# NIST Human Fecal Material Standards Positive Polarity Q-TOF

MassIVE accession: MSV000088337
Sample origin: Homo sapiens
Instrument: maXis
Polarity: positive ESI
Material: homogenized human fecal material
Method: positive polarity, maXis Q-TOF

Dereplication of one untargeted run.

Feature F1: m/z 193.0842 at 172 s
mass_to_charge:91.052, relInt:0.07, ion:C7H7+; mass_to_charge:93.067, relInt:0.05; mass_to_charge:103.052, relInt:0.10, ion:C8H7+; mass_to_charge:105.068, relInt:0.08, ion:C8H9+; mass_to_charge:121.062, relInt:0.12; mass_to_charge:123.042, relInt:1.00, ion:C7H7O2+; mass_to_charge:124.046, relInt:0.08; mass_to_charge:128.047, relInt:0.17; mass_to_charge:132.041, relInt:0.06; mass_to_charge:133.100, relInt:0.12; mass_to_charge:146.059, relInt:0.12; mass_to_charge:147.078, relInt:0.04, ion:C10H11O+; mass_to_charge:149.058, relInt:0.39, ion:C9H9O2+; mass_to_charge:165.088, relInt:0.06, ion:C10H13O2+
Composition C11H13O3+; not identified further.

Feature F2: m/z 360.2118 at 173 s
mass_to_charge:86.095, relInt:0.78, ion:C5H12N+; mass_to_charge:120.079, relInt:0.41; mass_to_charge:129.100, relInt:0.22, ion:C6H13N2O+; mass_to_charge:132.100, relInt:0.18, ion:C6H14NO2+; mass_to_charge:138.089, relInt:0.17, ion:C8H12NO+; mass_to_charge:141.100, relInt:0.43, ion:C7H13N2O+; mass_to_charge:155.116, relInt:0.46, ion:C8H15N2O+; mass_to_charge:156.100, relInt:0.29, ion:C8H14NO2+; mass_to_charge:158.098, relInt:0.39; mass_to_charge:180.099, relInt:0.21, ion:C10H14NO2+; mass_to_charge:183.111, relInt:0.34, ion:C9H15N2O2+; mass_to_charge:200.137, relInt:0.41, ion:C9H18N3O2+; mass_to_charge:201.122, relInt:1.00, ion:C9H17N2O3+; mass_to_charge:203.121, relInt:0.35
Likely formula C16H29N3O6 ([M+H]+, ion C16H30N3O6+).

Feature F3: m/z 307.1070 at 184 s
mass_to_charge:136.074, relInt:0.04; mass_to_charge:138.089, relInt:0.03; mass_to_charge:142.063, relInt:0.04; mass_to_charge:144.079, relInt:0.02; mass_to_charge:146.058, relInt:0.03; mass_to_charge:164.069, relInt:0.04; mass_to_charge:167.058, relInt:0.02; mass_to_charge:180.100, relInt:0.05; mass_to_charge:188.069, relInt:0.02; mass_to_charge:233.105, relInt:0.02; mass_to_charge:261.101, relInt:1.00, ion:C17H13N2O+; mass_to_charge:262.105, relInt:0.18; mass_to_charge:263.111, relInt:0.03; mass_to_charge:307.107, relInt:0.30, ion:C18H15N2O3+ (precursor)
Likely formula C18H14N2O3 ([M+H]+, ion C18H15N2O3+).

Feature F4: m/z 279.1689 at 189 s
mass_to_charge:69.068, relInt:0.06; mass_to_charge:84.079, relInt:0.06; mass_to_charge:86.095, relInt:1.00, ion:C5H12N+; mass_to_charge:87.097, relInt:0.09; mass_to_charge:103.053, relInt:0.06, ion:C8H7+; mass_to_charge:120.079, relInt:0.95; mass_to_charge:121.082, relInt:0.08; mass_to_charge:133.099, relInt:0.07; mass_to_charge:134.095, relInt:0.05; mass_to_charge:166.085, relInt:0.10, ion:C9H12NO2+; mass_to_charge:180.099, relInt:0.08; mass_to_charge:206.083, relInt:0.11; mass_to_charge:207.090, relInt:0.05; mass_to_charge:277.193, relInt:0.05
C15H22N2O3, [M+H]+: H-Leu-Phe-OH or an isomer (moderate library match). CC(C)CC(N)C(=O)NC(Cc1ccccc1)C(=O)O

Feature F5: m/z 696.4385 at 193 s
mass_to_charge:86.095, relInt:0.05; mass_to_charge:87.043, relInt:0.05, ion:C4H7O2+; mass_to_charge:89.058, relInt:0.53, ion:C4H9O2+; mass_to_charge:120.078, relInt:0.07; mass_to_charge:131.069, relInt:0.06, ion:C6H11O3+; mass_to_charge:133.084, relInt:1.00, ion:C6H13O3+; mass_to_charge:134.087, relInt:0.09; mass_to_charge:175.095, relInt:0.08, ion:C8H15O4+; mass_to_charge:177.110, relInt:0.44, ion:C8H17O4+; mass_to_charge:180.100, relInt:0.08, ion:C10H14NO2+; mass_to_charge:221.137, relInt:0.11, ion:C10H21O5+; mass_to_charge:679.412, relInt:0.20; mass_to_charge:680.415, relInt:0.08; mass_to_charge:696.439, relInt:0.16
Composition C30H66NO16+; not identified further.

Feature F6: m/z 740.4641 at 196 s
mass_to_charge:86.095, relInt:0.06; mass_to_charge:87.042, relInt:0.06, ion:C4H7O2+; mass_to_charge:89.058, relInt:0.56, ion:C4H9O2+; mass_to_charge:120.079, relInt:0.06; mass_to_charge:131.069, relInt:0.07, ion:C6H11O3+; mass_to_charge:133.084, relInt:1.00, ion:C6H13O3+; mass_to_charge:134.087, relInt:0.06; mass_to_charge:175.094, relInt:0.08, ion:C8H15O4+; mass_to_charge:177.110, relInt:0.44, ion:C8H17O4+; mass_to_charge:180.100, relInt:0.11, ion:C10H14NO2+; mass_to_charge:221.136, relInt:0.11, ion:C10H21O5+; mass_to_charge:723.438, relInt:0.25; mass_to_charge:724.440, relInt:0.09; mass_to_charge:740.465, relInt:0.22
Composition C32H70NO17+; not identified further.

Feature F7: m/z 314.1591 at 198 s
mass_to_charge:83.084, relInt:0.34, ion:C6H11+; mass_to_charge:107.047, relInt:0.18, ion:C7H7O+; mass_to_charge:126.089, relInt:1.00, ion:C7H12NO+; mass_to_charge:133.063, relInt:0.09, ion:C9H9O+; mass_to_charge:194.116, relInt:0.10, ion:C11H16NO2+; mass_to_charge:196.132, relInt:0.16, ion:C11H18NO2+; mass_to_charge:208.132, relInt:0.15, ion:C12H18NO2+; mass_to_charge:221.093, relInt:0.09; mass_to_charge:224.128, relInt:0.11; mass_to_charge:225.089, relInt:0.12, ion:C15H13O2+; mass_to_charge:236.127, relInt:0.27, ion:C13H18NO3+; mass_to_charge:249.089, relInt:0.15; mass_to_charge:250.142, relInt:0.08, ion:C14H20NO3+; mass_to_charge:267.099, relInt:0.20
Formula C15H23NO6 ([M+H]+), rings plus double bonds: 5. No structure assigned.

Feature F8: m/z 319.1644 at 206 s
mass_to_charge:108.079, relInt:0.12, ion:C7H10N+; mass_to_charge:124.074, relInt:0.12, ion:C7H10NO+; mass_to_charge:134.059, relInt:0.26, ion:C8H8NO+; mass_to_charge:135.066, relInt:0.11, ion:C8H9NO+•; mass_to_charge:138.089, relInt:0.11, ion:C8H12NO+; mass_to_charge:148.074, relInt:1.00, ion:C9H10NO+; mass_to_charge:149.078, relInt:0.11; mass_to_charge:166.085, relInt:0.62, ion:C9H12NO2+; mass_to_charge:176.069, relInt:0.19, ion:C10H10NO2+; mass_to_charge:180.100, relInt:0.13, ion:C10H14NO2+; mass_to_charge:194.079, relInt:0.61, ion:C10H12NO3+; mass_to_charge:195.083, relInt:0.09; mass_to_charge:232.096, relInt:0.09, ion:C13H14NO3+; mass_to_charge:258.110, relInt:0.08, ion:C15H16NO3+
Likely formula C17H22N2O4 ([M+H]+, ion C17H23N2O4+).

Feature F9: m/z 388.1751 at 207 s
mass_to_charge:86.095, relInt:0.12, ion:C5H12N+; mass_to_charge:120.078, relInt:0.33; mass_to_charge:133.063, relInt:0.98, ion:C9H9O+; mass_to_charge:137.058, relInt:0.18, ion:C8H9O2+; mass_to_charge:177.053, relInt:1.00, ion:C10H9O3+; mass_to_charge:180.099, relInt:0.17, ion:C10H14NO2+; mass_to_charge:205.048, relInt:0.53, ion:C11H9O4+; mass_to_charge:238.105, relInt:0.16, ion:C12H16NO4+; mass_to_charge:250.106, relInt:0.22, ion:C13H16NO4+; mass_to_charge:271.095, relInt:0.30; mass_to_charge:281.078, relInt:0.20; mass_to_charge:297.112, relInt:0.23, ion:C21H15NO+•; mass_to_charge:313.106, relInt:0.65; mass_to_charge:355.117, relInt:0.20
Composition C21H26NO6+; not identified further.

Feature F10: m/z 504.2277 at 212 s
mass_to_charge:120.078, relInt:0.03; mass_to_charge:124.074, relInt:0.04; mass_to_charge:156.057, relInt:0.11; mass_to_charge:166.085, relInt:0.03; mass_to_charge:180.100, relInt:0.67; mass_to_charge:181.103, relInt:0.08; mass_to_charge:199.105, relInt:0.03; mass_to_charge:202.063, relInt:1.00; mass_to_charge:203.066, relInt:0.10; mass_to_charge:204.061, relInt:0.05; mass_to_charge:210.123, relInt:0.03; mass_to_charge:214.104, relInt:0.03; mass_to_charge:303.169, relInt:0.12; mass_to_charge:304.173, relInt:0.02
Not annotated.

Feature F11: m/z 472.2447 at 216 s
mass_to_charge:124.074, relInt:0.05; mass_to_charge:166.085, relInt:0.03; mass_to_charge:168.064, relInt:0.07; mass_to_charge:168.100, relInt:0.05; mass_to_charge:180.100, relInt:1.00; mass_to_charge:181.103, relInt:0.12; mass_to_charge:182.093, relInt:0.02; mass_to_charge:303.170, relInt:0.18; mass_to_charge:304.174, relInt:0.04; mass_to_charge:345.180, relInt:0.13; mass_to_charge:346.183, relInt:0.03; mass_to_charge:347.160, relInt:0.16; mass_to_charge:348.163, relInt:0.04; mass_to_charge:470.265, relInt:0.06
Unknown.

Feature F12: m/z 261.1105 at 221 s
mass_to_charge:103.053, relInt:0.33, ion:C8H7+; mass_to_charge:104.058, relInt:0.17; mass_to_charge:105.068, relInt:0.42, ion:C8H9+; mass_to_charge:115.053, relInt:0.19, ion:C9H7+; mass_to_charge:117.067, relInt:0.19; mass_to_charge:121.063, relInt:0.51, ion:C8H9O+; mass_to_charge:131.047, relInt:0.38, ion:C9H7O+; mass_to_charge:132.055, relInt:0.86, ion:C9H8O+•; mass_to_charge:136.050, relInt:1.00, ion:C8H8O2+•; mass_to_charge:145.063, relInt:0.46, ion:C10H9O+; mass_to_charge:149.057, relInt:0.88, ion:C9H9O2+; mass_to_charge:232.075, relInt:0.22; mass_to_charge:243.101, relInt:0.18; mass_to_charge:261.111, relInt:0.48, ion:C15H17O4+ (precursor)
Composition C15H17O4+; not identified further.

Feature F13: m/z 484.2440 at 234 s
mass_to_charge:152.068, relInt:0.09, ion:C8H10NO2+; mass_to_charge:166.084, relInt:0.09, ion:C9H12NO2+; mass_to_charge:180.100, relInt:0.14, ion:C10H14NO2+; mass_to_charge:194.079, relInt:0.06, ion:C10H12NO3+; mass_to_charge:271.142, relInt:0.10, ion:C16H19N2O2+; mass_to_charge:299.138, relInt:0.07, ion:C17H19N2O3+; mass_to_charge:313.153, relInt:0.04; mass_to_charge:331.165, relInt:0.33, ion:C23H23O2+; mass_to_charge:332.167, relInt:0.09; mass_to_charge:341.148, relInt:0.04; mass_to_charge:358.152, relInt:0.05; mass_to_charge:359.160, relInt:1.00, ion:C24H23O3+; mass_to_charge:360.163, relInt:0.26; mass_to_charge:361.166, relInt:0.03
Composition C26H34N3O6+; not identified further.

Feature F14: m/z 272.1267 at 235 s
mass_to_charge:196.110, relInt:0.07, ion:C14H14N+; mass_to_charge:197.083, relInt:0.08, ion:C13H11NO+•; mass_to_charge:198.089, relInt:0.28, ion:C13H12NO+; mass_to_charge:199.097, relInt:0.31, ion:C13H13NO+•; mass_to_charge:210.091, relInt:0.05, ion:C14H12NO+; mass_to_charge:211.097, relInt:0.07, ion:C14H13NO+•; mass_to_charge:212.105, relInt:0.59, ion:C14H14NO+; mass_to_charge:213.112, relInt:0.24, ion:C14H15NO+•; mass_to_charge:214.115, relInt:0.05; mass_to_charge:226.122, relInt:0.19, ion:C15H16NO+; mass_to_charge:254.118, relInt:0.09; mass_to_charge:257.103, relInt:0.67, ion:C15H15NO3+•; mass_to_charge:258.105, relInt:0.09; mass_to_charge:272.127, relInt:1.00, ion:C16H18NO3+ (precursor)
Likely formula C16H17NO3 ([M+H]+, ion C16H18NO3+).

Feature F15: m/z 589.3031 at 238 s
mass_to_charge:180.100, relInt:0.12, ion:C10H14NO2+; mass_to_charge:299.139, relInt:0.08, ion:C22H19O+; mass_to_charge:343.164, relInt:0.21, ion:C24H23O2+; mass_to_charge:344.172, relInt:0.20, ion:C22H22N3O+; mass_to_charge:406.212, relInt:0.06, ion:C29H28NO+; mass_to_charge:450.202, relInt:0.23, ion:C30H28NO3+; mass_to_charge:451.207, relInt:0.06; mass_to_charge:464.219, relInt:0.72, ion:C31H30NO3+; mass_to_charge:465.225, relInt:1.00; mass_to_charge:466.232, relInt:0.62; mass_to_charge:467.237, relInt:0.18; mass_to_charge:468.248, relInt:0.14, ion:C31H34NO3+; mass_to_charge:469.254, relInt:0.04; mass_to_charge:589.303, relInt:0.24
Likely formula C33H40N4O6 ([M+H]+, ion C33H41N4O6+).
Chance of each structure for C33H40N4O6 [M+H]+: CC=C1C(=CC2=NC(=Cc3[nH]c(CC4NC(=O)C(CC)=C4C)c(C)c3CCC(=O)O)C(CCC(=O)O)=C2C)NC(=O)C1C (in silico): 13%; other: 87%

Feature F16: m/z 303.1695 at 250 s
mass_to_charge:124.074, relInt:0.09, ion:C7H10NO+; mass_to_charge:148.074, relInt:0.10, ion:C9H10NO+; mass_to_charge:166.084, relInt:0.10, ion:C9H12NO2+; mass_to_charge:170.066, relInt:0.06; mass_to_charge:180.100, relInt:0.18, ion:C10H14NO2+; mass_to_charge:213.102, relInt:0.06; mass_to_charge:215.115, relInt:0.14, ion:C13H15N2O+; mass_to_charge:226.121, relInt:0.08, ion:C15H16NO+; mass_to_charge:228.124, relInt:0.09; mass_to_charge:229.131, relInt:0.09, ion:C14H17N2O+; mass_to_charge:230.139, relInt:0.14, ion:C14H18N2O+•; mass_to_charge:243.148, relInt:1.00, ion:C15H19N2O+; mass_to_charge:244.151, relInt:0.17; mass_to_charge:303.169, relInt:0.27, ion:C17H23N2O3+ (precursor)
Composition C17H23N2O3+; not identified further.

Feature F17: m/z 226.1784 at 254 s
mass_to_charge:81.069, relInt:0.07, ion:C6H9+; mass_to_charge:109.050, relInt:0.13, ion:C6H7NO+•; mass_to_charge:110.059, relInt:0.16, ion:C6H8NO+; mass_to_charge:118.988, relInt:0.05; mass_to_charge:122.056, relInt:0.07; mass_to_charge:180.168, relInt:0.05; mass_to_charge:208.168, relInt:1.00, ion:C13H22NO+; mass_to_charge:209.173, relInt:0.05
Likely formula C13H23NO2 ([M+H]+, ion C13H24NO2+).

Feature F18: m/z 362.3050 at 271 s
mass_to_charge:91.053, relInt:0.45, ion:C7H7+; mass_to_charge:105.070, relInt:0.07, ion:C8H9+; mass_to_charge:119.085, relInt:0.10, ion:C9H11+; mass_to_charge:121.101, relInt:0.06; mass_to_charge:133.063, relInt:0.07, ion:C9H9O+; mass_to_charge:145.099, relInt:0.06, ion:C11H13+; mass_to_charge:173.130, relInt:0.07, ion:C13H17+; mass_to_charge:197.134, relInt:0.09; mass_to_charge:220.107, relInt:0.08; mass_to_charge:270.242, relInt:0.73, ion:C16H32NO2+; mass_to_charge:271.243, relInt:0.07; mass_to_charge:283.141, relInt:0.10; mass_to_charge:360.227, relInt:0.08; mass_to_charge:362.304, relInt:1.00, ion:C23H40NO2+ (precursor)
Composition C23H40NO2+; not identified further.

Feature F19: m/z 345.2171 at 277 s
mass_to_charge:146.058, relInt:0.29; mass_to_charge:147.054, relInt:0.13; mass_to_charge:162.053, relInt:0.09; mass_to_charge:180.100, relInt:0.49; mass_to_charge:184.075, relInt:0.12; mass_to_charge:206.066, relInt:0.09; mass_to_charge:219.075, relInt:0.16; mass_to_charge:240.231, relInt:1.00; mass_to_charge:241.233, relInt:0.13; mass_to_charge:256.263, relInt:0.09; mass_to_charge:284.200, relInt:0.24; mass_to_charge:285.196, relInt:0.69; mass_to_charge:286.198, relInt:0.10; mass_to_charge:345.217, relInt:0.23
Unassigned.

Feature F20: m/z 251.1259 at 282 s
mass_to_charge:81.067, relInt:0.09; mass_to_charge:91.052, relInt:0.05, ion:C7H7+; mass_to_charge:99.079, relInt:0.05, ion:C6H11O+; mass_to_charge:105.068, relInt:0.07, ion:C8H9+; mass_to_charge:107.085, relInt:0.06, ion:C8H11+; mass_to_charge:109.062, relInt:0.06; mass_to_charge:121.027, relInt:0.05, ion:C7H5O2+; mass_to_charge:123.081, relInt:0.07; mass_to_charge:135.042, relInt:0.28, ion:C8H7O2+; mass_to_charge:139.038, relInt:0.32, ion:C7H7O3+; mass_to_charge:147.120, relInt:0.05; mass_to_charge:153.054, relInt:0.53, ion:C8H9O3+; mass_to_charge:209.115, relInt:1.00, ion:C12H17O3+; mass_to_charge:210.120, relInt:0.09
Composition C14H19O4+; not identified further. May be an in-source fragment.

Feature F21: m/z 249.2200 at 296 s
mass_to_charge:67.053, relInt:0.14, ion:C5H7+; mass_to_charge:79.053, relInt:0.47, ion:C6H7+; mass_to_charge:81.069, relInt:0.53, ion:C6H9+; mass_to_charge:91.053, relInt:0.24, ion:C7H7+; mass_to_charge:93.068, relInt:0.27, ion:C7H9+; mass_to_charge:95.083, relInt:1.00, ion:C7H11+; mass_to_charge:105.069, relInt:0.14, ion:C8H9+; mass_to_charge:107.083, relInt:0.33, ion:C8H11+; mass_to_charge:109.099, relInt:0.33, ion:C8H13+; mass_to_charge:119.084, relInt:0.20, ion:C9H11+; mass_to_charge:121.099, relInt:0.17, ion:C9H13+; mass_to_charge:133.097, relInt:0.19; mass_to_charge:135.115, relInt:0.26, ion:C10H15+; mass_to_charge:249.222, relInt:0.23
Composition C17H29O+; not identified further.

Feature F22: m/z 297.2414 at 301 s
mass_to_charge:79.052, relInt:0.43, ion:C6H7+; mass_to_charge:81.068, relInt:0.51, ion:C6H9+; mass_to_charge:91.052, relInt:0.44, ion:C7H7+; mass_to_charge:93.068, relInt:0.54, ion:C7H9+; mass_to_charge:95.084, relInt:0.79, ion:C7H11+; mass_to_charge:97.100, relInt:0.23, ion:C7H13+; mass_to_charge:105.067, relInt:0.54; mass_to_charge:109.100, relInt:0.23, ion:C8H13+; mass_to_charge:119.083, relInt:0.36, ion:C9H11+; mass_to_charge:121.099, relInt:0.59, ion:C9H13+; mass_to_charge:133.099, relInt:0.32, ion:C10H13+; mass_to_charge:135.115, relInt:0.37, ion:C10H15+; mass_to_charge:145.099, relInt:0.32, ion:C11H13+; mass_to_charge:147.115, relInt:1.00, ion:C11H15+
Likely formula C18H32O3 ([M+H]+, ion C18H33O3+).

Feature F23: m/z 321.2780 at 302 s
mass_to_charge:67.053, relInt:0.23, ion:C5H7+; mass_to_charge:81.068, relInt:0.62, ion:C6H9+; mass_to_charge:91.051, relInt:0.27; mass_to_charge:93.068, relInt:0.38, ion:C7H9+; mass_to_charge:95.084, relInt:1.00, ion:C7H11+; mass_to_charge:107.084, relInt:0.52, ion:C8H11+; mass_to_charge:109.099, relInt:0.69, ion:C8H13+; mass_to_charge:113.058, relInt:0.32, ion:C6H9O2+; mass_to_charge:119.082, relInt:0.29; mass_to_charge:121.100, relInt:0.41, ion:C9H13+; mass_to_charge:133.099, relInt:0.28, ion:C10H13+; mass_to_charge:135.115, relInt:0.34, ion:C10H15+; mass_to_charge:147.115, relInt:0.32, ion:C11H15+; mass_to_charge:149.131, relInt:0.30, ion:C11H17+
Composition C21H37O2+; not identified further.
Chance of each structure for C21H38O3 [M+H-H2O]+: 1,2-dihydroxyhenicosa-12,15-dien-4-one, CCCCCC=CCC=CCCCCCCCC(=O)CC(O)CO: 10%; other: 90%

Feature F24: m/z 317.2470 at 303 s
mass_to_charge:81.068, relInt:0.74, ion:C6H9+; mass_to_charge:93.069, relInt:0.44, ion:C7H9+; mass_to_charge:95.083, relInt:0.87, ion:C7H11+; mass_to_charge:97.100, relInt:0.45, ion:C7H13+; mass_to_charge:107.083, relInt:0.58; mass_to_charge:109.100, relInt:0.67, ion:C8H13+; mass_to_charge:113.058, relInt:0.46, ion:C6H9O2+; mass_to_charge:119.084, relInt:0.54, ion:C9H11+; mass_to_charge:121.099, relInt:0.75, ion:C9H13+; mass_to_charge:131.083, relInt:0.64, ion:C10H11+; mass_to_charge:133.099, relInt:1.00, ion:C10H13+; mass_to_charge:147.115, relInt:0.54, ion:C11H15+; mass_to_charge:255.211, relInt:0.63; mass_to_charge:273.220, relInt:0.56, ion:C19H29O+
Composition C21H33O2+; not identified further.
Chance of each structure for C21H32O2 [M+H]+: pregnenolone, CC(=O)C1CCC2C3CC=C4CC(O)CCC4(C)C3CCC12C: 13%; other: 87%

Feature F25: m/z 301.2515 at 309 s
mass_to_charge:67.053, relInt:0.37, ion:C5H7+; mass_to_charge:79.053, relInt:0.26, ion:C6H7+; mass_to_charge:81.032, relInt:0.50, ion:C5H5O+; mass_to_charge:81.068, relInt:1.00, ion:C6H9+; mass_to_charge:91.053, relInt:0.26, ion:C7H7+; mass_to_charge:93.068, relInt:0.42, ion:C7H9+; mass_to_charge:95.084, relInt:0.89, ion:C7H11+; mass_to_charge:105.067, relInt:0.29; mass_to_charge:109.099, relInt:0.36, ion:C8H13+; mass_to_charge:119.084, relInt:0.25, ion:C9H11+; mass_to_charge:121.099, relInt:0.24, ion:C9H13+; mass_to_charge:131.084, relInt:0.25, ion:C10H11+; mass_to_charge:252.267, relInt:0.25; mass_to_charge:282.280, relInt:0.48
Composition C21H33O+; not identified further.

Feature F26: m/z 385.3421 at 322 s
mass_to_charge:84.079, relInt:1.00, ion:C5H10N+; mass_to_charge:95.083, relInt:0.10, ion:C7H11+; mass_to_charge:105.069, relInt:0.10; mass_to_charge:129.101, relInt:0.11, ion:C6H13N2O+; mass_to_charge:130.084, relInt:0.62, ion:C6H12NO2+; mass_to_charge:131.084, relInt:0.08, ion:C10H11+; mass_to_charge:135.115, relInt:0.09; mass_to_charge:145.098, relInt:0.09; mass_to_charge:147.111, relInt:0.44, ion:C6H15N2O2+; mass_to_charge:161.130, relInt:0.08; mass_to_charge:322.312, relInt:0.09; mass_to_charge:365.320, relInt:0.09; mass_to_charge:383.325, relInt:0.11; mass_to_charge:385.342, relInt:0.21, ion:C22H45N2O3+ (precursor)
[M+H]+ of C22H44N2O3. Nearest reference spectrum Lys-C16:0, CCCCCCCCCCCCCCCC(=O)NC(CCCCN)C(=O)O; the fit is partial, so an isomer is as likely. The spectrum does not place double bonds or branches.

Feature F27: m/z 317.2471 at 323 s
mass_to_charge:79.053, relInt:0.38, ion:C6H7+; mass_to_charge:81.032, relInt:1.00, ion:C5H5O+; mass_to_charge:81.069, relInt:0.35, ion:C6H9+; mass_to_charge:91.053, relInt:0.40, ion:C7H7+; mass_to_charge:93.068, relInt:0.43, ion:C7H9+; mass_to_charge:95.084, relInt:0.31, ion:C7H11+; mass_to_charge:105.068, relInt:0.41, ion:C8H9+; mass_to_charge:109.101, relInt:0.22, ion:C8H13+; mass_to_charge:119.084, relInt:0.30, ion:C9H11+; mass_to_charge:121.100, relInt:0.22, ion:C9H13+; mass_to_charge:131.083, relInt:0.28, ion:C10H11+; mass_to_charge:133.100, relInt:0.33, ion:C10H13+; mass_to_charge:135.042, relInt:0.85, ion:C8H7O2+; mass_to_charge:317.247, relInt:0.27, ion:C21H33O2+ (precursor)
Composition C21H33O2+; not identified further.

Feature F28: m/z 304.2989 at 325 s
mass_to_charge:81.070, relInt:0.12, ion:C6H9+; mass_to_charge:91.052, relInt:1.00, ion:C7H7+; mass_to_charge:92.056, relInt:0.11; mass_to_charge:133.099, relInt:0.08, ion:C10H13+; mass_to_charge:180.102, relInt:0.14; mass_to_charge:212.236, relInt:0.93, ion:C14H30N+; mass_to_charge:213.241, relInt:0.13; mass_to_charge:215.107, relInt:0.09; mass_to_charge:245.115, relInt:0.12; mass_to_charge:254.283, relInt:0.18, ion:C17H36N+; mass_to_charge:266.282, relInt:0.08, ion:C18H36N+; mass_to_charge:284.297, relInt:0.20; mass_to_charge:285.295, relInt:0.10; mass_to_charge:304.299, relInt:0.55, ion:C21H38N+ (precursor)
Composition C21H38N+; not identified further.

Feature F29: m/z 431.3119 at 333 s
mass_to_charge:106.048, relInt:0.45, ion:C3H8NO3+; mass_to_charge:109.100, relInt:0.14, ion:C8H13+; mass_to_charge:116.032, relInt:0.15, ion:C4H6NO3+; mass_to_charge:135.115, relInt:0.16, ion:C10H15+; mass_to_charge:145.058, relInt:1.00, ion:C5H9N2O3+; mass_to_charge:161.131, relInt:0.27, ion:C12H17+; mass_to_charge:163.070, relInt:0.20, ion:C5H11N2O4+; mass_to_charge:233.226, relInt:0.17; mass_to_charge:251.236, relInt:0.20, ion:C17H31O+; mass_to_charge:255.208, relInt:0.26, ion:C19H27+; mass_to_charge:273.220, relInt:0.34, ion:C19H29O+; mass_to_charge:280.262, relInt:0.38, ion:C18H34NO+; mass_to_charge:331.226, relInt:0.24; mass_to_charge:373.235, relInt:0.17
Likely formula C22H42N2O6 ([M+H]+, ion C22H43N2O6+).
Chance of each structure for C22H42N2O6 [M+H]+: N-3-hydroxy-13-methyl-hexadecanoyl glycyl-serine, CC(C)CCCCCCCCCCCC(O)CC(=O)NCC(=O)NC(CO)C(=O)O: 30%; CCCCCCCCCCCCCCC(O)CC(=O)NCC(=O)NC(CO)C(=O)O (in silico): 5%; other: 65%

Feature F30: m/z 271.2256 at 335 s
mass_to_charge:67.054, relInt:0.28, ion:C5H7+; mass_to_charge:69.068, relInt:0.20, ion:C5H9+; mass_to_charge:79.053, relInt:0.34, ion:C6H7+; mass_to_charge:81.069, relInt:0.75, ion:C6H9+; mass_to_charge:85.100, relInt:0.42, ion:C6H13+; mass_to_charge:93.068, relInt:0.49, ion:C7H9+; mass_to_charge:95.084, relInt:1.00, ion:C7H11+; mass_to_charge:105.068, relInt:0.25, ion:C8H9+; mass_to_charge:107.084, relInt:0.41, ion:C8H11+; mass_to_charge:109.099, relInt:0.29, ion:C8H13+; mass_to_charge:113.094, relInt:0.44, ion:C7H13O+; mass_to_charge:121.098, relInt:0.31; mass_to_charge:123.115, relInt:0.36, ion:C9H15+; mass_to_charge:135.115, relInt:0.35, ion:C10H15+
Composition C16H31O3+; not identified further.

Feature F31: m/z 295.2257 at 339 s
mass_to_charge:79.052, relInt:0.41, ion:C6H7+; mass_to_charge:81.068, relInt:0.43, ion:C6H9+; mass_to_charge:91.052, relInt:0.34, ion:C7H7+; mass_to_charge:93.068, relInt:0.85, ion:C7H9+; mass_to_charge:95.084, relInt:0.56, ion:C7H11+; mass_to_charge:105.067, relInt:0.45, ion:C8H9+; mass_to_charge:107.083, relInt:0.39, ion:C8H11+; mass_to_charge:109.099, relInt:0.41, ion:C8H13+; mass_to_charge:119.083, relInt:0.36, ion:C9H11+; mass_to_charge:121.099, relInt:0.44, ion:C9H13+; mass_to_charge:133.099, relInt:0.37, ion:C10H13+; mass_to_charge:135.114, relInt:0.43, ion:C10H15+; mass_to_charge:151.110, relInt:1.00, ion:C10H15O+; mass_to_charge:179.141, relInt:0.72, ion:C12H19O+
Composition C18H31O3+; not identified further.

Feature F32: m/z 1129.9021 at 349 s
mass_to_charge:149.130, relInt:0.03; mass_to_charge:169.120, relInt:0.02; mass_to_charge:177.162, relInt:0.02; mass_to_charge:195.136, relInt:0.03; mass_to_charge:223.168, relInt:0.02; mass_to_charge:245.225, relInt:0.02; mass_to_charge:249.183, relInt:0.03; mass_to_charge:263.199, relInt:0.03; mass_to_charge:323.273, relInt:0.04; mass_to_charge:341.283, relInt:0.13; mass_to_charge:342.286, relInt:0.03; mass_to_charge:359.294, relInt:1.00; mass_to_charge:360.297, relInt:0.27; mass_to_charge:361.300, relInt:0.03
Unknown.

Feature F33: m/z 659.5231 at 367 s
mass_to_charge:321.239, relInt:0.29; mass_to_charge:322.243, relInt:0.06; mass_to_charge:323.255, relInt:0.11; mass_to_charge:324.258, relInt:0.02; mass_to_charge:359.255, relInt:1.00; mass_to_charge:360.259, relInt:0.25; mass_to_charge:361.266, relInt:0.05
Unknown.
